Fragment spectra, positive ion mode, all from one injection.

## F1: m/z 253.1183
- TALL (> 40 %): 175.1233 [C11H15N2+ (CH2O4 lost)], 148.1124 [C10H14N+ (C2H3NO4 lost)], 162.0551 [C9H8NO2+ (C3H9NO2 lost)], 208.0609 [C10H10NO4+ (C2H7N lost)]
- MEDIUM (10–40 %): 253.1171 [C12H17N2O4+ (precursor)], 87.0441 [C4H7O2+ (C8H10N2O2 lost)], 140.0345 [C6H6NO3+ (C6H11NO lost)], 190.0503 [C10H8NO3+ (C2H9NO lost)], 84.0809 [C5H10N+ (C7H7NO4 lost)], 237.1235, 236.0919 [C12H14NO4+ (NH3 lost)], 158.0966 [C11H12N+ (CH5NO4 lost)], 219.1130, 208.0971 [C11H14NO3+ (CH3NO lost)]
Best ion formula, uncertain: C12H17N2O4+. Estimated probability 0.81. Eluted at 0.7 min.

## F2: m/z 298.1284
- TALL (> 40 %): 280.1181 [C14H18NO5+ (H2O lost)], 234.1126 [C13H16NO3+ (CH2O2 + H2O lost)], 222.0762 [C11H12NO4+ (C3H8O2 lost)], 264.0869 [C13H14NO5+ (CH6O lost)], 87.0441 [C4H7O2+], 194.0817 [C10H12NO3+ (C4H8O3 lost)], 262.1078 [C14H16NO4+ (2 H2O lost)]
- MEDIUM (10–40 %): 120.0811 [C8H10N+ (C6H10O6 lost)], 239.1028, 246.0763 [C13H12NO4+ (CH8O2 lost)], 178.0866 [C10H12NO2+ (C4H8O4 lost)], 221.0921, 236.0918 [C12H14NO4+ (C2H6O2 lost)], 89.0598 [C4H9O2+]
Ion C14H20NO6+, likely [M+H]+ of C14H19NO6; structure open. Estimated probability 0.92. Eluted at 0.7 min.

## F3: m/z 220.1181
- TALL (> 40 %): 185.0813 [C9H13O4+ (H2O + NH3 lost)]
- MEDIUM (10–40 %): 167.0704 [C9H11O3+ (2 H2O + NH3 lost)], 143.0705 [C7H11O3+ (C2H7NO2 lost)], 139.0757 [C8H11O2+ (CH7NO3 lost)], 149.0599 [C9H9O2+ (H9NO3 lost)], 121.0650 [C8H9O+ (CH9NO4 lost)], 125.0600 [C7H9O2+ (C2H9NO3 lost)], 203.0918 [C9H15O5+ (NH3 lost)], 141.0914 [C8H13O2+ (CH5NO3 lost)], 186.0845, 90.0550
- SHORT (≤ 10 %): 141.0550 [C7H9O3+ (C2H9NO2 lost)], 101.0234 [C4H5O3+ (C5H13NO2 lost)], 85.0285 [C4H5O2+ (C5H13NO3 lost)]
Ion C9H18NO5+, likely [M+NH4]+ of C9H14O5; structure open. Estimated probability 0.99. Eluted at 0.8 min.
Candidates for C9H14O5 [M+NH4]+, with the chance of each: 3-hydroxy-4-(6-oxooxan-2-yl)butanoic acid, O=C(O)CC(O)CC1CCCC(=O)O1, p=0.04; 4-oxononanedioic acid, O=C(O)CCCCC(=O)CCC(=O)O, p=0.04; O=C(O)CCC1CCC(CC(=O)O)O1 (in silico), p=0.03; other, p=0.89

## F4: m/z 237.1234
- TALL (> 40 %): 192.0659 [C10H10NO3+ (C2H7N lost)], 192.1022 [C11H14NO2+ (CH3NO lost)]
- MEDIUM (10–40 %): 148.1124 [C10H14N+ (C2H3NO3 lost)], 175.1233 [C11H15N2+ (CH2O3 lost)], 220.0970 [C12H14NO3+ (NH3 lost)]
- SHORT (≤ 10 %): 237.1229 [C12H17N2O3+ (precursor)], 164.0706 [C9H10NO2+ (C3H7NO lost)], 132.0482, 137.1078 [C8H13N2+ (C4H4O3 lost)], 193.0695, 89.0598, 138.0553 [C7H8NO2+ (C5H9NO lost)], 101.0598 [C5H9O2+ (C7H8N2O lost)], 87.0441 [C4H7O2+ (C8H10N2O lost)]
Composition C12H17N2O3+; not identified further. Estimated probability 0.98. Eluted at 0.8 min.

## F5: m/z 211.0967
- TALL (> 40 %): 149.0599 [C9H9O2+ (C2H6O2 lost)], 105.0336 [C7H5O+ (C4H10O3 lost)], 167.0704 [C9H11O3+ (C2H4O lost)]
- MEDIUM (10–40 %): 164.0609, 162.0549, 193.9306, 163.0583, 194.0819, 87.0442 [C4H7O2+ (C7H8O2 lost)], 170.9143, 150.0633, 187.9173
- SHORT (≤ 10 %): 188.9251, 126.0553
Composition C11H15O4+; not identified further. Estimated probability 0.96. Eluted at 0.8 min.
Candidates for C11H14O4 [M+H]+, with the chance of each: 2-(2-Hydroxyethoxy)ethyl benzoate, O=C(OCCOCCO)c1ccccc1, p=0.14; other, p=0.86

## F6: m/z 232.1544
- TALL (> 40 %): 72.0811 [C4H10N+ (C7H12O4 lost)], 86.0965 [C5H12N+ (C6H10O4 lost)]
- MEDIUM (10–40 %): 199.0971, 181.0862
- SHORT (≤ 10 %): 132.1022 [C6H14NO2+ (C5H8O2 lost)], 73.0844, 99.0441 [C5H7O2+ (C6H15NO2 lost)], 74.0603 [C3H8NO+ (C8H14O3 lost)], 87.0999, 55.0547 [C4H7+ (C7H15NO4 lost)], 95.0492 [C6H7O+ (C5H15NO3 lost)], 137.0602 [C8H9O2+ (C3H13NO2 lost)], 139.0758 [C8H11O2+ (C3H11NO2 lost)], 185.1652
Composition C11H22NO4+; not identified further. Estimated probability 1.00. Eluted at 0.8 min.

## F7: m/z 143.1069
- TALL (> 40 %): 71.0494 [C4H7O+ (C4H8O lost)], 107.0856 [C8H11+ (2 H2O lost)], 85.0649 [C5H9O+ (C3H6O lost)], 125.0963 [C8H13O+ (H2O lost)]
- MEDIUM (10–40 %): 97.1012 [C7H13+ (CH2O2 lost)], 143.1069 [C8H15O2+ (precursor)], 55.0547 [C4H7+ (C4H8O2 lost)], 73.0650 [C4H9O+ (C4H6O lost)], 83.0856 [C6H11+ (C2H4O2 lost)], 83.0493 [C5H7O+ (C3H8O lost)], 57.0704 [C4H9+ (C4H6O2 lost)]
- SHORT (≤ 10 %): 99.0441 [C5H7O2+ (C3H8 lost)], 69.0338 [C4H5O+ (C4H10O lost)], 84.9598
Composition C8H15O2+; not identified further. Estimated probability 1.00. Eluted at 0.8 min.

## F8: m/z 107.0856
- TALL (> 40 %): 91.0543 [C7H7+ (CH4 lost)], 79.0545 [C6H7+ (C2H4 lost)], 107.0857 [C8H11+ (precursor)], 105.0700
- SHORT (≤ 10 %): 65.0390 [C5H5+ (C3H6 lost)], 92.0576, 80.0497, 80.0578, 95.0493, 86.0064, 67.0546 [C5H7+ (C3H4 lost)], 97.0077, 72.9375, 81.0701
Composition C8H11+; not identified further. Estimated probability 1.00. Eluted at 0.9 min.
Candidates for C8H12O [M+H-H2O]+, with the chance of each: 2,5-dimethylcyclohexa-2,4-dien-1-ol, CC1=CC=C(C)C(O)C1, p=0.07; 1,5-dimethylcyclohexa-2,4-dien-1-ol, CC1=CC=CC(C)(O)C1, p=0.06; 1,4-dimethylcyclohexa-2,4-dien-1-ol, CC1=CCC(C)(O)C=C1, p=0.05; other, p=0.82

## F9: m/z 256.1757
- TALL (> 40 %): 89.0598 [C4H9O2+ (C6H17NO4 lost)], 133.0862 [C6H13O3+ (C4H13NO3 lost)], 239.1490 [C10H23O6+ (NH3 lost)]
- SHORT (≤ 10 %): 240.1521, 177.1123 [C8H17O4+ (C2H9NO2 lost)], 167.0858, 90.0631, 134.0895, 151.0967 [C6H15O4+ (C4H11NO2 lost)], 195.1234, 160.0757, 114.1279
Best structure, with high confidence: pentaethylene glycol, OCCOCCOCCOCCOCCO (C10H22O6, [M+NH4]+). Estimated probability 0.91. Eluted at 0.9 min.
Candidates for C10H22O6 [M+NH4]+, with the chance of each: pentaethylene glycol, OCCOCCOCCOCCOCCO, p=0.91; other, p=0.09

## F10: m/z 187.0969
- TALL (> 40 %): 141.0914 [C8H13O2+ (CH2O2 lost)], 81.0700 [C6H9+ (C3H6O4 lost)], 99.0805 [C6H11O+ (C3H4O3 lost)], 109.0650 [C7H9O+ (C2H6O3 lost)]
- MEDIUM (10–40 %): 123.0806 [C8H11O+ (CH2O2 + H2O lost)], 127.0756 [C7H11O2+ (C2H4O2 lost)], 169.0861 [C9H13O3+ (H2O lost)], 95.0855 [C7H11+ (C2H4O4 lost)], 125.0600 [C7H9O2+ (C2H6O2 lost)], 97.0649 [C6H9O+ (C3H6O3 lost)], 170.1177, 151.0755 [C9H11O2+ (2 H2O lost)], 111.0442 [C6H7O2+ (C3H8O2 lost)]
- SHORT (≤ 10 %): 142.0946
Composition C9H15O4+; not identified further. Estimated probability 1.00. Eluted at 0.9 min.

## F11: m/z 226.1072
- TALL (> 40 %): 226.1073 [C11H16NO4+ (precursor)], 126.0552 [C6H8NO2+ (C5H8O2 lost)]
- MEDIUM (10–40 %): 101.0598 [C5H9O2+ (C6H7NO2 lost)], 153.0548 [C8H9O3+ (C3H7NO lost)], 203.0232, 55.0548 [C4H7+ (C7H9NO4 lost)], 167.0705 [C9H11O3+ (C2H5NO lost)]
- SHORT (≤ 10 %): 149.0600 [C9H9O2+ (C2H7NO2 lost)], 208.0970 [C11H14NO3+ (H2O lost)], 81.0336 [C5H5O+ (C6H11NO3 lost)], 83.0493 [C5H7O+ (C6H9NO3 lost)], 70.0654 [C4H8N+ (C7H8O4 lost)], 169.0497 [C8H9O4+ (C3H7N lost)], 116.0707 [C5H10NO2+ (C6H6O2 lost)]
Ion C11H16NO4+, likely [M+H]+ of C11H15NO4; structure open. Estimated probability 0.84. Eluted at 0.9 min.

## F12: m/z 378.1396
- TALL (> 40 %): 199.0607 [C9H11O5+ (C6H13NO5 lost)], 155.0704 [C8H11O3+], 140.0472 [C7H8O3+•]
- MEDIUM (10–40 %): 200.0640, 123.0444 [C7H7O2+]
- SHORT (≤ 10 %): 181.0499 [C9H9O4+ (C6H15NO6 lost)], 85.0285 [C4H5O2+], 95.0492 [C6H7O+], 180.0869 [C6H14NO5+ (C9H10O5 lost)], 156.0736, 141.0506, 127.0393, 145.0498, 97.0285
Glucosyringic acid, COc1cc(C(=O)O)cc(OC)c1OC1OC(CO)C(O)C(O)C1O or a close isomer (C15H20O10, [M+NH4]+). Estimated probability 0.94. Eluted at 0.9 min.
Candidates for C15H20O10 [M+NH4]+, with the chance of each: Glucosyringic acid, COc1cc(C(=O)O)cc(OC)c1OC1OC(CO)C(O)C(O)C1O, p=0.40; Benzoic acid + 1O, 2MeO, O-Hex, COc1cc(C(=O)OC2OC(CO)C(O)C(O)C2O)cc(OC)c1O, p=0.12; other, p=0.48

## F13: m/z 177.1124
- TALL (> 40 %): 97.0649 [C6H9O+ (C2H8O3 lost)], 141.0914 [C8H13O2+ (2 H2O lost)]
- MEDIUM (10–40 %): 172.9525, 128.9511, 159.0917, 123.0806 [C8H11O+ (3 H2O lost)], 81.0700 [C6H9+ (C2H8O4 lost)], 154.9419
- SHORT (≤ 10 %): 99.0441 [C5H7O2+ (C3H10O2 lost)], 98.0682, 73.0287 [C3H5O2+ (C5H12O2 lost)], 135.9459, 131.9745, 95.0856 [C7H11+ (CH6O4 lost)]
Ion C8H17O4+, likely [M+H]+ of C8H16O4; structure open. Estimated probability 0.92. Eluted at 0.9 min.
Candidates for C8H16O4 [M+H]+, with the chance of each: CC(O)C1(O)CCC(O)OC1C (in silico), p=0.18; 2,3-Dihydropyrenophorolic acid, CC(O)CCC(O)CCC(=O)O, p=0.04; other, p=0.78

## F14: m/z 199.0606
- TALL (> 40 %): 140.0472 [C7H8O3+•], 95.0492 [C6H7O+ (C3H4O4 lost)]
- MEDIUM (10–40 %): 123.0443 [C7H7O2+ (C2H4O3 lost)], 155.0705 [C8H11O3+ (CO2 lost)], 165.0548, 183.0657, 137.0602 [C8H9O2+ (CH2O3 lost)], 139.0758, 99.0442 [C5H7O2+ (C4H4O3 lost)], 128.9511, 85.0285 [C4H5O2+ (C5H6O3 lost)], 109.0650 [C7H9O+ (C2H2O4 lost)], 93.0700 [C7H9+ (C2H2O5 lost)], 164.0706
Composition C9H11O5+; not identified further. Estimated probability 1.00. May be an in-source fragment of F12. Eluted at 0.9 min.

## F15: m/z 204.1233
- TALL (> 40 %): 141.0914 [C8H13O2+ (CH5NO2 lost)], 169.0861 [C9H13O3+ (H2O + NH3 lost)], 109.0650 [C7H9O+ (C2H9NO3 lost)], 81.0700 [C6H9+ (C3H9NO4 lost)]
- MEDIUM (10–40 %): 187.0969 [C9H15O4+ (NH3 lost)], 127.0756 [C7H11O2+ (C2H7NO2 lost)], 151.0756 [C9H11O2+ (2 H2O + NH3 lost)], 153.0548, 143.1070 [C8H15O2+ (CH3NO2 lost)], 125.0600 [C7H9O2+ (C2H9NO2 lost)], 123.0807 [C8H11O+ (CH7NO3 lost)], 160.0394, 99.0805 [C6H11O+ (C3H7NO3 lost)], 97.0649 [C6H9O+ (C3H9NO3 lost)]
Composition C9H18NO4+; not identified further. Estimated probability 1.00. Eluted at 0.9 min.

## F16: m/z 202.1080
- TALL (> 40 %): 125.0600 [C7H9O2+ (C2H7NO2 lost)], 185.0813 [C9H13O4+ (NH3 lost)], 141.0914 [C8H13O2+ (CH3NO2 lost)], 167.0704 [C9H11O3+ (H2O + NH3 lost)]
- MEDIUM (10–40 %): 169.0861, 109.0650 [C7H9O+ (C2H7NO3 lost)], 139.0758 [C8H11O2+ (CH5NO2 lost)], 149.0599 [C9H9O2+ (2 H2O + NH3 lost)], 121.0650 [C8H9O+ (CH7NO3 lost)], 81.0701 [C6H9+ (C3H7NO4 lost)], 156.1020 [C8H14NO2+ (CH2O2 lost)], 187.0969, 127.0757 [C7H11O2+ (C2H5NO2 lost)], 97.0649 [C6H9O+ (C3H7NO3 lost)]
Composition C9H16NO4+; not identified further. Estimated probability 0.98. Eluted at 0.9 min.

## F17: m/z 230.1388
- TALL (> 40 %): 86.0965 [C5H12N+ (C6H8O4 lost)], 116.0708 [C5H10NO2+ (C6H10O2 lost)], 72.0811 [C4H10N+ (C7H10O4 lost)]
- MEDIUM (10–40 %): 97.0649 [C6H9O+ (C5H11NO3 lost)], 230.1388 [C11H20NO4+ (precursor)], 184.1337 [C10H18NO2+ (CH2O2 lost)]
- SHORT (≤ 10 %): 70.0654 [C4H8N+ (C7H12O4 lost)], 117.0741, 139.0758 [C8H11O2+ (C3H9NO2 lost)], 186.0226, 87.0998, 167.0705 [C9H11O3+ (C2H9NO lost)], 151.0754 [C9H11O2+ (C2H9NO2 lost)], 85.0648 [C5H9O+ (C6H11NO3 lost)]
Composition C11H20NO4+; not identified further. Estimated probability 1.00. Eluted at 1.0 min.

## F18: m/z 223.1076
- TALL (> 40 %): 120.0810 [C8H10N+ (C3H5NO3 lost)], 166.0864 [C9H12NO2+ (C2H3NO lost)]
- MEDIUM (10–40 %): 207.1131, 177.1025 [C10H13N2O+ (CH2O2 lost)], 124.0759
- SHORT (≤ 10 %): 161.1072, 101.0598 [C5H9O2+ (C6H6N2O lost)], 121.0844, 167.0896, 155.9747, 134.0603 [C8H8NO+ (C3H7NO2 lost)], 73.0287, 200.9730, 99.0440
Level 3: C11H14N2O3 | [M+H]+ | Glycyl-L-phenylalanine or isomer | NCC(=O)NC(Cc1ccccc1)C(=O)O. Eluted at 1.0 min.

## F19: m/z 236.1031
- TALL (> 40 %): 236.1031 [C11H14N3O3+ (precursor)], 218.0926 [C11H12N3O2+ (H2O lost)]
- MEDIUM (10–40 %): 132.0811 [C9H10N+ (C2H4N2O3 lost)], 142.0502 [C6H8NO3+ (C5H6N2 lost)], 192.0659 [C10H10NO3+ (CH4N2 lost)], 114.0552 [C5H8NO2+ (C6H6N2O lost)], 178.0865 [C10H12NO2+ (CH2N2O lost)]
- SHORT (≤ 10 %): 84.0446 [C4H6NO+ (C7H8N2O2 lost)], 219.0962, 150.0664 [C7H8N3O+ (C4H6O2 lost)], 87.0442 [C4H7O2+ (C7H7N3O lost)], 120.0810 [C8H10N+ (C3H4N2O3 lost)], 155.1068, 166.0864 [C9H12NO2+ (C2H2N2O lost)]
Composition C11H14N3O3+; not identified further. Estimated probability 0.93. Eluted at 1.0 min.

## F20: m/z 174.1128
- TALL (> 40 %): 100.0758 [C5H10NO+ (C3H6O2 lost)]
- MEDIUM (10–40 %): 97.0649 [C6H9O+ (C2H7NO2 lost)], 87.0442 [C4H7O2+ (C4H9NO lost)]
- SHORT (≤ 10 %): 139.0758 [C8H11O2+ (H2O + NH3 lost)], 155.1067, 93.0699 [C7H9+ (CH7NO3 lost)], 109.0650 [C7H9O+ (CH7NO2 lost)], 95.0855 [C7H11+ (CH5NO3 lost)], 137.0602, 133.1016, 81.0701 [C6H9+ (C2H7NO3 lost)], 125.0029, 101.0792, 130.1229 [C7H16NO+ (CO2 lost)]
Composition C8H16NO3+; not identified further. Estimated probability 0.99. Eluted at 1.0 min.

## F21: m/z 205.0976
- TALL (> 40 %): 188.0710 [C11H10NO2+ (NH3 lost)], 146.0603 [C9H8NO+ (C2H5NO lost)]
- MEDIUM (10–40 %): 189.0743, 144.0811 [C10H10N+ (CH3NO2 lost)]
- SHORT (≤ 10 %): 159.0917 [C10H11N2+ (CH2O2 lost)], 147.0636, 118.0653 [C8H8N+ (C3H5NO2 lost)], 170.0601 [C11H8NO+ (H2O + NH3 lost)], 132.0811 [C9H10N+ (C2H3NO2 lost)], 205.0974 [C11H13N2O2+ (precursor)]
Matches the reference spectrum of Tryptophan. Formula C11H12N2O2, ion [M+H]+, structure NC(Cc1c[nH]c2ccccc12)C(=O)O. Ambiguous: O=C(O)CNCc1c[nH]c2ccccc12 fits too. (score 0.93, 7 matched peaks). Eluted at 1.0 min.

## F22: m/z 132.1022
- TALL (> 40 %): 86.0965 [C5H12N+ (CH2O2 lost)]
- MEDIUM (10–40 %): 72.9374, 113.9639, 90.9477
- SHORT (≤ 10 %): 69.0702 [C5H9+ (CH5NO2 lost)], 132.1022 [C6H14NO2+ (precursor)], 87.0999, 113.0600, 69.0338 [C4H5O+ (C2H9NO lost)], 87.0441 [C4H7O2+ (C2H7N lost)], 74.0239 [C2H4NO2+ (C4H10 lost)], 122.0196, 105.0700, 72.0811
Ion C6H14NO2+, likely [M+H]+ of C6H13NO2; structure open. Likely class: Carboxylic acids and derivatives. Estimated probability 0.97. Eluted at 1.0 min.
Candidates for C6H13NO2 [M+H]+, with the chance of each: Leucine, CC(C)CC(N)C(=O)O, p=0.22; Isoleucine, CCC(C)C(N)C(=O)O, p=0.12; Norleucine, CCCCC(N)C(=O)O, p=0.05; other, p=0.61

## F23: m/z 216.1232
- TALL (> 40 %): 156.1020 [C8H14NO2+ (C2H4O2 lost)]
- MEDIUM (10–40 %): 121.0650 [C8H9O+ (C2H9NO3 lost)], 95.0492 [C6H7O+ (C4H11NO3 lost)], 174.1127 [C8H16NO3+ (C2H2O lost)], 153.0912 [C9H13O2+ (CH5NO2 lost)], 135.0807 [C9H11O+ (CH7NO3 lost)], 199.0971 [C10H15O4+ (NH3 lost)], 109.0651 [C7H9O+ (C3H9NO3 lost)], 181.0861 [C10H13O3+ (H2O + NH3 lost)], 216.1233 [C10H18NO4+ (precursor)], 111.0807 [C7H11O+ (C3H7NO3 lost)], 183.1016, 99.0442 [C5H7O2+ (C5H11NO2 lost)], 155.0705 [C8H11O3+ (C2H7NO lost)]
Composition C10H18NO4+; not identified further. Estimated probability 1.00. Eluted at 1.1 min.

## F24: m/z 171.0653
- TALL (> 40 %): 109.0650 [C7H9O+ (CH2O3 lost)], 125.0600 [C7H9O2+ (CH2O2 lost)], 97.0649 [C6H9O+ (C2H2O3 lost)], 153.0548 [C8H9O3+ (H2O lost)], 107.0493 [C7H7O+ (CH2O2 + H2O lost)], 111.0442 [C6H7O2+ (C2H4O2 lost)], 79.0544 [C6H7+ (C2H4O4 lost)], 81.0700 [C6H9+ (C2H2O4 lost)], 153.0912, 171.0653 [C8H11O4+ (precursor)]
- MEDIUM (10–40 %): 148.9772, 137.0601, 130.9668, 154.0863
Ion C8H11O4+, likely [M+H]+ of C8H10O4; structure open. Estimated probability 0.91. Eluted at 1.1 min.

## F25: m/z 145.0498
- TALL (> 40 %): 99.0441 [C5H7O2+ (CH2O2 lost)], 71.0494 [C4H7O+ (C2H2O3 lost)]
- MEDIUM (10–40 %): 127.0392 [C6H7O3+ (H2O lost)], 100.1121, 85.0285 [C4H5O2+ (C2H4O2 lost)], 145.0498 [C6H9O4+ (precursor)], 108.0890, 122.0194, 81.0336 [C5H5O+ (CH2O2 + H2O lost)], 72.0527, 126.0997, 121.9664, 84.9598, 62.0604
Composition C6H9O4+; not identified further. Estimated probability 1.00. Eluted at 1.1 min.

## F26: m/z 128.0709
- TALL (> 40 %): 128.0709 [C6H10NO2+ (precursor)], 82.0653 [C5H8N+ (CH2O2 lost)], 55.0547 [C4H7+ (C2H3NO2 lost)]
- MEDIUM (10–40 %): 83.0493 [C5H7O+ (CH3NO lost)], 81.0701, 111.0442 [C6H7O2+ (NH3 lost)], 110.0602 [C6H8NO+ (H2O lost)], 109.0286, 100.0244, 84.0445 [C4H6NO+ (C2H4O lost)], 71.0495 [C4H7O+ (C2H3NO lost)], 81.0337 [C5H5O+ (CH5NO lost)], 105.0034, 100.0758 [C5H10NO+ (CO lost)]
Composition C6H10NO2+; not identified further. Estimated probability 0.96. Eluted at 1.1 min.

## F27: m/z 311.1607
- TALL (> 40 %): 311.1602 [C15H23N2O5+ (precursor)], 211.1081 [C10H15N2O3+ (C5H8O2 lost)], 111.0555 [C5H7N2O+]
- MEDIUM (10–40 %): 101.0599 [C5H9O2+], 118.0865 [C5H12NO2+ (C10H11NO3 lost)], 55.0547 [C4H7+], 84.0809 [C5H10N+], 120.0810 [C8H10N+ (C7H13NO5 lost)]
- SHORT (≤ 10 %): 70.0654 [C4H8N+], 83.0492 [C5H7O+], 254.1049, 212.1115, 91.0543 [C7H7+], 195.0656 [C10H11O4+ (C5H12N2O lost)]
Best ion formula, uncertain: C15H23N2O5+. This ion alone may not settle the call. Estimated probability 0.61. Eluted at 1.1 min.

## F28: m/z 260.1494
- TALL (> 40 %): 86.0965 [C5H12N+ (C7H10O5 lost)], 132.1023 [C6H14NO2+ (C6H8O3 lost)], 84.0445 [C4H6NO+ (C8H16O4 lost)]
- MEDIUM (10–40 %): 143.1069 [C8H15O2+ (C4H7NO3 lost)], 216.0327, 125.0966 [C8H13O+ (C4H9NO4 lost)], 99.0440 [C5H7O2+ (C7H15NO3 lost)], 224.0916, 181.0863 [C10H13O3+ (C2H9NO2 lost)], 198.1132 [C10H16NO3+ (C2H6O2 lost)], 95.0494 [C6H7O+ (C6H15NO4 lost)], 227.0920, 150.0588, 109.0287 [C6H5O2+ (C6H17NO3 lost)]
Ion C12H22NO5+, likely [M+H]+ of C12H21NO5; structure open. Estimated probability 0.95. Eluted at 1.1 min.

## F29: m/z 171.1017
- TALL (> 40 %): 125.0600 [C7H9O2+ (C2H6O lost)], 107.0856 [C8H11+ (CH2O2 + H2O lost)]
- MEDIUM (10–40 %): 153.0911 [C9H13O2+ (H2O lost)], 97.0648 [C6H9O+ (C3H6O2 lost)], 125.0963 [C8H13O+ (CH2O2 lost)], 109.0649 [C7H9O+ (C2H6O2 lost)], 130.9667, 148.9772, 81.0700 [C6H9+ (C3H6O3 lost)], 100.1121, 111.0442 [C6H7O2+ (C3H8O lost)], 154.0867, 137.0601 [C8H9O2+ (CH6O lost)], 153.0548
Composition C9H15O3+; not identified further. Estimated probability 1.00. Eluted at 1.2 min.

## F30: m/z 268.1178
- TALL (> 40 %): 176.1072 [C11H14NO+ (C2H4O4 lost)], 204.1023 [C12H14NO2+ (CH2O2 + H2O lost)], 255.0610, 192.1019 [C11H14NO2+ (C2H4O3 lost)], 268.1177 [C13H18NO5+ (precursor)], 101.0598 [C5H9O2+ (C8H9NO3 lost)]
- MEDIUM (10–40 %): 103.0390 [C4H7O3+ (C9H11NO2 lost)], 89.0597 [C4H9O2+ (C9H9NO3 lost)], 222.1128 [C12H16NO3+ (CH2O2 lost)], 227.0663, 250.1076 [C13H16NO4+ (H2O lost)], 180.1021 [C10H14NO2+ (C3H4O3 lost)], 96.0444 [C5H6NO+ (C8H12O4 lost)], 209.1290
Composition C13H18NO5+; not identified further. Estimated probability 0.94. Eluted at 1.2 min.

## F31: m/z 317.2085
- TALL (> 40 %): 84.0809 [C5H10N+], 87.0441 [C4H7O2+], 155.1182 [C8H15N2O+ (C7H14O4 lost)]
- MEDIUM (10–40 %): 130.0865 [C6H12NO2+ (C9H17NO3 lost)], 147.1131 [C6H15N2O2+ (C9H14O3 lost)], 186.0764 [C8H12NO4+ (C7H17NO lost)], 85.0285 [C4H5O2+], 317.2070 [C15H29N2O5+ (precursor)], 142.0866 [C7H12NO2+ (C8H17NO3 lost)], 127.0392 [C6H7O3+ (C9H22N2O2 lost)], 199.0873, 138.0917 [C8H12NO+ (C7H17NO4 lost)], 86.0965 [C5H12N+], 175.0967 [C8H15O4+ (C7H14N2O lost)]
Ion C15H29N2O5+, likely [M+H]+ of C15H28N2O5; structure open. Estimated probability 0.91. Eluted at 1.2 min.
Candidates for C15H28N2O5 [M+H]+, with the chance of each: 9-[[(1S)-5-amino-1-carboxypentyl]amino]-9-oxononanoic acid, NCCCCC(NC(=O)CCCCCCCC(=O)O)C(=O)O (in silico), p=0.13; 9-[[(5S)-5-amino-5-carboxypentyl]amino]-9-oxononanoic acid, NC(CCCCNC(=O)CCCCCCCC(=O)O)C(=O)O, p=0.10; other, p=0.77

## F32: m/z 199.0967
- TALL (> 40 %): 95.0492 [C6H7O+ (C4H8O3 lost)], 135.0807 [C9H11O+ (CH2O2 + H2O lost)], 128.9510, 154.0864, 140.0471 [C7H8O3+•], 85.0285 [C4H5O2+ (C6H10O2 lost)], 153.0911 [C9H13O2+ (CH2O2 lost)], 155.0704 [C8H11O3+ (C2H4O lost)], 131.9746, 93.0700 [C7H9+ (C3H6O4 lost)], 177.0339, 195.0449, 139.0757 [C8H11O2+ (C2H4O2 lost)], 109.0649 [C7H9O+ (C3H6O3 lost)]
Composition C10H15O4+; not identified further. Estimated probability 0.93. Eluted at 1.2 min.

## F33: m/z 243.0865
- TALL (> 40 %): 155.0704 [C8H11O3+ (C3H4O3 lost)], 181.0497 [C9H9O4+ (C2H6O2 lost)], 140.0471 [C7H8O3+•]
- MEDIUM (10–40 %): 207.0654 [C11H11O4+ (2 H2O lost)], 225.0759 [C11H13O5+ (H2O lost)], 193.0501 [C10H9O4+ (CH6O2 lost)], 165.0546 [C9H9O3+ (C2H6O3 lost)], 114.0665, 137.0600 [C8H9O2+ (C3H6O4 lost)], 123.0444 [C7H7O2+ (C4H8O4 lost)], 198.1129, 179.0705 [C10H11O3+ (CH2O2 + H2O lost)], 86.0965, 226.1073
Formula C11H14O6 ([M+H]+), rings plus double bonds: 5. No structure assigned. Eluted at 1.2 min.

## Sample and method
Organism: Homo sapiens
Instrument: Q Exactive
Study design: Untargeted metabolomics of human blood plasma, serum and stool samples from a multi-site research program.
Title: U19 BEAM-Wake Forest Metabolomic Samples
Keywords: Serum, Plasma, Fecal
